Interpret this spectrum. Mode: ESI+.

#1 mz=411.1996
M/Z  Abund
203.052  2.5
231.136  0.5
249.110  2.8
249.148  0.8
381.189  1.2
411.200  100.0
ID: Ion formula C19H32NaO8+; adduct and structure open. CE 27.5.
Annotated peaks: 203.052: C6H12NaO6+; 231.136: C13H20NaO2+; 249.110: C12H18NaO4+; 249.148: C15H21O3+; 381.189: C18H30NaO7+ loss of CH2O; 411.200: C19H32NaO8+ (precursor)
Ranked candidates for C19H32O8 [M+Na]+: 26% Rehmaionoside C, CC(=O)C=CC1(O)C(C)(C)CCCC1(C)OC1OC(CO)C(O)C(O)C1O; 10% Ascleposide E, CC(=O)CCC1C2(C)COC1(C)CC(OC1OC(CO)C(O)C(O)C1O)C2; 7% CC1=C(CCC(C)O)C(C)(C)C(OC2OC(CO)C(O)C(O)C2O)CC1=O; 7% CC(=O)CCC1=C(C)C(OC2OC(CO)C(O)C(O)C2O)C(O)CC1(C)C; 4% CC(=O)C=CC1(O)C(C)CC(OC2OC(CO)C(O)C(O)C2O)CC1(C)C; 46% none of these

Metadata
Species named by the depositors: Bergenia purpurascens
Instrument: Q Exactive
Study: Reference metabolome of Bergenia purpurascens, several tissues, redundant spectra removed
